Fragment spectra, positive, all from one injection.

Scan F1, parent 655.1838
strong (>30%): 299.052 [C14H12NaO6+] 347.094 [C12H20NaO10+] 623.156 [C26H32NaO16+ (loss of CH4O)] 655.182 [C27H36NaO17+ (precursor)]
medium (5-30%): 331.077 [C15H16NaO7+]
weak (<5%): 330.070
Interpretation: Likely formula C27H36O17 ([M+Na]+, ion C27H36NaO17+). Estimated probability 0.99. Retention 4.9 min.

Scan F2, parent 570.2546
strong (>30%): 69.070 [C5H9+] 85.029 [C4H5O2+] 127.039 [C6H7O3+] 145.049 [C6H9O4+] 173.059 [C11H9O2+] 229.122 [C15H17O2+]
medium (5-30%): 91.039 [C3H7O3+] 97.029 [C5H5O2+] 109.028 [C6H5O2+] 144.065 163.060 [C6H11O5+] 239.107 [C16H15O2+] 241.121 [C16H17O2+]
weak (<5%): 116.954 139.999 223.113 410.867 412.254
Interpretation: Likely formula C27H36O12 ([M+NH4]+, ion C27H40NO12+). Likely class: Organooxygen compounds. Estimated probability 0.98. Retention 4.9 min.

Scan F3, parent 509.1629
strong (>30%): 329.099 [C16H18NaO6+ (loss of C6H12O6)] 509.162 [C22H30NaO12+ (precursor)]
medium (5-30%): 185.042 [C6H10NaO5+] 187.036 [C9H8NaO3+] 197.020 [C10H6NaO3+] 215.031 [C10H8NaO4+] 347.109 [C16H20NaO7+ (loss of C6H10O5)] 491.150 [C22H28NaO11+ (loss of H2O)]
weak (<5%): 168.869 171.042 [C9H8NaO2+] 213.000 245.813 285.108 [C15H18NaO4+] 357.729 397.968 457.814
Interpretation: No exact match. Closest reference: Asperulosidic acid, CC(=O)OCC1=CC(O)C2C(C(=O)O)=COC(OC3OC(CO)C(O)C(O)C3O)C12 ([M+Na]+ 455.1160), shifted by +54.0470 (+C4H6). Ion C22H30NaO12+, neutral C22H30O12. Treat the relationship as a lead only. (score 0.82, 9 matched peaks). Retention 4.9 min.

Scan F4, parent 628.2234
strong (>30%): 177.054 [C10H9O3+] 299.091 [C17H15O5+]
medium (5-30%): 73.029 [C3H5O2+] 105.034 [C7H5O+] 149.059 [C9H9O2+] 167.070 [C9H11O3+] 195.065 [C10H11O4+]
weak (<5%): 85.029 [C4H5O2+] 97.029 115.039 133.049 145.049 159.044 [C10H7O2+]
Interpretation: Likely formula C28H34O15 ([M+NH4]+, ion C28H38NO15+). Estimated probability 1.00. Retention 4.9 min.

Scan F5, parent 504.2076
strong (>30%): 147.044 [C9H7O2+] 165.054 [C9H9O3+] 175.039 [C10H7O3+] 193.049 [C10H9O4+]
medium (5-30%): 119.049 [C8H7O+] 289.107 307.117 [C16H19O6+ (loss of C6H15NO6)]
weak (<5%): 123.044 [C7H7O2+] 149.059 [C9H9O2+] 177.055
Interpretation: Level 3: related to the [M+NH4]+ ion of Asperulosidic acid, CC(=O)OCC1=CC(O)C2C(C(=O)O)=COC(OC3OC(CO)C(O)C(O)C3O)C12, with +C4H6 (+54.0470 Da). Likely C22H30O12, observed as [M+NH4]+. The scaffold is a hypothesis. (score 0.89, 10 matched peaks). Retention 4.9 min.

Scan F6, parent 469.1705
strong (>30%): 147.044 [C9H7O2+] 165.054 [C9H9O3+] 175.039 [C10H7O3+] 193.049 [C10H9O4+]
medium (5-30%): 119.049 [C8H7O+] 123.044 [C7H7O2+]
weak (<5%): 91.054 91.986 93.009 95.050 [C6H7O+] 149.060 [C9H9O2+] 289.106 [C16H17O5+ (loss of C6H12O6)] 292.712 328.080 461.745
Interpretation: The ion is C22H29O11+. Estimated probability 0.97. Retention 4.9 min.

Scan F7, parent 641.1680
strong (>30%): 347.094 [C12H20NaO10+] 609.141 [C25H30NaO16+ (loss of CH4O)] 641.167 [C26H34NaO17+ (precursor)]
medium (5-30%): 285.036 [C13H10NaO6+]
weak (<5%): 284.029 317.063 [C14H14NaO7+]
Interpretation: Likely formula C26H34O17 ([M+Na]+, ion C26H34NaO17+). Estimated probability 0.94. Retention 4.9 min.

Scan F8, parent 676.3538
strong (>30%): 271.205 [C19H27O+] 299.200 [C20H27O2+]
medium (5-30%): 85.029 [C4H5O2+] 97.029 [C5H5O2+] 127.039 [C6H7O3+] 145.049 [C6H9O4+] 163.060 [C6H11O5+] 173.131 [C13H17+] 253.195 [C19H25+] 255.210 [C19H27+] 287.201 [C19H27O2+] 317.211 [C20H29O3+]
weak (<5%): 243.210 [C18H27+] 281.188
Interpretation: Likely formula C32H50O14 ([M+NH4]+, ion C32H54NO14+). Likely class: Prenol lipids. Estimated probability 0.98. Retention 5.1 min.

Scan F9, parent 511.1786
strong (>30%): 331.115 [C16H20NaO6+ (loss of C6H12O6)] 511.178 [C22H32NaO12+ (precursor)]
medium (5-30%): 187.036 [C9H8NaO3+] 197.021 [C10H6NaO3+] 215.031 [C10H8NaO4+] 349.125 [C16H22NaO7+ (loss of C6H10O5)] 493.167 [C22H30NaO11+ (loss of H2O)]
weak (<5%): 171.042 [C9H8NaO2+] 185.042 [C6H10NaO5+] 203.052 [C6H12NaO6+]
Interpretation: Level 3: related to the [M+Na]+ ion of Asperulosidic acid, CC(=O)OCC1=CC(O)C2C(C(=O)O)=COC(OC3OC(CO)C(O)C(O)C3O)C12, with +C4H8 (+56.0626 Da). Ion C22H32NaO12+, neutral C22H32O12. The formula is firmer than the structure. Retention 5.2 min.

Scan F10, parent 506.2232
strong (>30%): 147.044 [C9H7O2+] 165.054 [C9H9O3+] 175.039 [C10H7O3+] 193.049 [C10H9O4+]
medium (5-30%): 119.049 [C8H7O+] 291.122 309.132 [C16H21O6+ (loss of C6H15NO6)]
weak (<5%): 99.081 123.044 [C7H7O2+] 149.059 [C9H9O2+]
Interpretation: Level 3: related to the [M+NH4]+ ion of Asperulosidic acid, CC(=O)OCC1=CC(O)C2C(C(=O)O)=COC(OC3OC(CO)C(O)C(O)C3O)C12, with +C4H8 (+56.0626 Da). That gives C22H32O12 ([M+NH4]+). Retention 5.2 min.

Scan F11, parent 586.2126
strong (>30%): 91.055 [C7H7+]
medium (5-30%): 85.029 [C4H5O2+] 97.029 [C5H5O2+] 145.049 [C6H9O4+] 245.081 [C14H13O4+]
weak (<5%): 127.039 [C6H7O3+]
Interpretation: Likely formula C26H32O14 ([M+NH4]+, ion C26H36NO14+). Estimated probability 0.99. Retention 5.2 min.

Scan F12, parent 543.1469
strong (>30%): 363.082 [C19H16NaO6+ (loss of C6H12O6)] 543.146 [C25H28NaO12+ (precursor)]
medium (5-30%): 187.036 [C9H8NaO3+] 197.020 [C10H6NaO3+] 215.031 [C10H8NaO4+] 308.755 381.095 492.930 525.134 [C25H26NaO11+ (loss of H2O)]
weak (<5%): 126.064 175.037 [C8H8NaO3+] 180.226 185.041 [C6H10NaO5+] 217.234 459.986
Interpretation: Likely formula C25H28O12 ([M+Na]+, ion C25H28NaO12+). Estimated probability 0.96. Retention 5.3 min.

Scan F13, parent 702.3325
strong (>30%): 105.018 [C3H5O4+] 127.039 [C6H7O3+] 257.189 [C18H25O+]
medium (5-30%): 85.029 [C4H5O2+] 87.008 [C3H3O3+] 97.029 [C5H5O2+] 109.028 [C6H5O2+] 145.049 [C6H9O4+] 159.117 [C12H15+] 213.039 [C9H9O6+] 231.050 [C9H11O7+] 239.178 [C18H23+] 249.059
weak (<5%): 159.029 175.027 211.148 [C16H19+] 215.142 [C15H19O+] 233.878 271.079 390.083 401.198 434.407
Interpretation: Likely formula C33H48O15 ([M+NH4]+, ion C33H52NO15+). Likely class: Prenol lipids. Estimated probability 0.98. Retention 5.3 min.

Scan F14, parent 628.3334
strong (>30%): 57.071 [C4H9+] 85.065 [C5H9O+] 127.039 [C6H7O3+] 247.117 [C11H19O6+] 248.120
medium (5-30%): 69.034 [C4H5O+] 86.068 128.042 145.049 [C6H9O4+] 211.096 [C11H15O4+] 229.106 [C11H17O5+] 230.110 268.177 283.169 [C19H23O2+] 284.172 285.184 [C19H25O2+] 286.188 329.174 [C20H25O4+] 330.177 348.188
weak (<5%): 58.074 97.029 [C5H5O2+]
Interpretation: Likely formula C31H46O12 ([M+NH4]+, ion C31H50NO12+). Estimated probability 0.96. Retention 5.3 min.
Structure candidates for C31H46O12 [M+NH4]+, most likely first: 3',4'-Didesulfo-4-carboxyatractyloside, C=C1C2CCC3C4(C)CC(OC5OC(CO)C(O)C(O)C5OC(=O)CC(C)C)CC(C(=O)O)(C(=O)O)C4CCC3(C2)C1O 51% | not listed 49%

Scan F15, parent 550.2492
strong (>30%): 97.029 [C5H5O2+] 201.039 [C8H9O6+]
medium (5-30%): 79.055 [C6H7+] 87.008 [C3H3O3+] 93.070 [C7H9+] 105.019 [C3H5O4+] 107.086 [C8H11+] 135.117 [C10H15+] 219.050 [C8H11O7+] 345.081 [C14H17O10+]
weak (<5%): 85.029 [C4H5O2+] 115.039 [C5H7O3+] 238.889 268.913 285.937 351.866 467.845
Interpretation: Likely formula C24H36O13 ([M+NH4]+, ion C24H40NO13+). Likely class: Prenol lipids. Estimated probability 0.99. Retention 5.6 min.

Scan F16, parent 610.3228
strong (>30%): 85.065 [C5H9O+] 127.039 [C6H7O3+] 247.117 [C11H19O6+]
medium (5-30%): 57.071 [C4H9+] 69.034 [C4H5O+] 145.049 [C6H9O4+] 211.096 [C11H15O4+] 229.107 [C11H17O5+] 267.174 [C19H23O+] 283.169 [C19H23O2+] 285.184 [C19H25O2+] 329.174 [C20H25O4+] 347.185 [C20H27O5+]
weak (<5%): 97.029 109.028 169.085 [C9H13O3+]
Interpretation: Likely formula C31H44O11 ([M+NH4]+, ion C31H48NO11+). Likely class: Prenol lipids. Estimated probability 0.98. Retention 5.6 min.

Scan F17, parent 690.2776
strong (>30%): 85.065 [C5H9O+] 247.117 [C11H19O6+]
medium (5-30%): 57.071 [C4H9+] 127.039 [C6H7O3+] 145.049 [C6H9O4+] 211.096 [C11H15O4+] 229.106 [C11H17O5+] 285.184 [C19H25O2+] 327.075 [C11H19O9S+] 329.174 [C20H25O4+] 347.185 [C20H27O5+]
Interpretation: Likely formula C31H44O14S ([M+NH4]+, ion C31H48NO14S+). Likely class: Prenol lipids. Estimated probability 0.98. Retention 5.6 min.

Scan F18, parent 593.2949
strong (>30%): 57.071 [C4H9+] 85.065 [C5H9O+] 127.039 [C6H7O3+]
medium (5-30%): 69.034 [C4H5O+] 145.049 [C6H9O4+] 229.106 [C11H17O5+] 247.117 [C11H19O6+] 267.174 [C19H23O+] 285.184 [C19H25O2+] 329.174 [C20H25O4+]
weak (<5%): 97.028 [C5H5O2+] 109.029 169.086 211.096 283.168 [C19H23O2+]
Interpretation: The ion is C31H45O11+. Estimated probability 0.97. Retention 5.6 min.

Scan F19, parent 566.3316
strong (>30%): 85.065 [C5H9O+] 127.039 [C6H7O3+] 247.117 [C11H19O6+] 285.184 [C19H25O2+]
medium (5-30%): 57.071 [C4H9+] 145.049 [C6H9O4+] 169.086 [C9H13O3+] 211.096 [C11H15O4+] 229.106 [C11H17O5+] 239.179 [C18H23+] 257.190 [C18H25O+]
weak (<5%): 69.034 [C4H5O+] 97.029 [C5H5O2+] 109.028 267.174
Interpretation: Likely formula C30H44O9 ([M+NH4]+, ion C30H48NO9+). Likely class: Prenol lipids. Estimated probability 0.99. Retention 5.6 min.

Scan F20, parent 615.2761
strong (>30%): 571.287 [C30H44NaO9+ (loss of CO2)]
medium (5-30%): 269.099 [C11H18NaO6+] 287.110 [C11H20NaO7+] 553.276 [C30H42NaO8+ (loss of CH2O3)] 615.276 [C31H44NaO11+ (precursor)]
Interpretation: Likely formula C31H44O11 ([M+Na]+, ion C31H44NaO11+). Likely class: Prenol lipids. Estimated probability 0.98. Retention 5.7 min.

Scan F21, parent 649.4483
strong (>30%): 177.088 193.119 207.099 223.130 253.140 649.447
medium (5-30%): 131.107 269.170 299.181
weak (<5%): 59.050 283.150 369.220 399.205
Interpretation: No confident match or formula. Retention 7.3 min.

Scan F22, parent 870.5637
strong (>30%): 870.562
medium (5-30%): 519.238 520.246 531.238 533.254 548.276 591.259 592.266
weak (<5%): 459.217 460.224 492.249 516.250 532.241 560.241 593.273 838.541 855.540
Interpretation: Unassigned. Retention 7.6 min.

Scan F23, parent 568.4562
strong (>30%): 368.351 [C23H46NO2+] 568.456 [C33H62NO6+ (precursor)]
medium (5-30%): 102.091 [C5H12NO+] 123.117 [C9H15+] 311.293 [C20H39O2+]
weak (<5%): 81.070 328.320 394.368 [C25H48NO2+ (loss of C8H14O4)]
Interpretation: The ion is C33H62NO6+. Likely class: Fatty Acyls. Estimated probability 0.99. Retention 7.7 min.

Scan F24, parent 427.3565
strong (>30%): 83.086 [C6H11+] 427.356 [C29H47O2+ (precursor)]
medium (5-30%): 55.055 [C4H7+] 57.071 [C4H9+] 69.070 [C5H9+] 71.086 [C5H11+] 81.070 [C6H9+] 97.101 [C7H13+] 139.148 [C10H19+] 253.195 [C19H25+ (loss of C10H22O2)] 271.205 [C19H27O+ (loss of C10H20O)] 409.347 [C29H45O+ (loss of H2O)]
weak (<5%): 95.086 269.189 289.216
Interpretation: The ion is C29H47O2+. Likely class: Steroids and steroid derivatives. Estimated probability 1.00. Retention 7.8 min.

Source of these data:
Source: Pentas
Instrument: Orbitrap Fusion
Setting: botanical garden, adult live plants
Material: stem
Title: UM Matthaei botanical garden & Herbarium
Keywords: Plant peptides
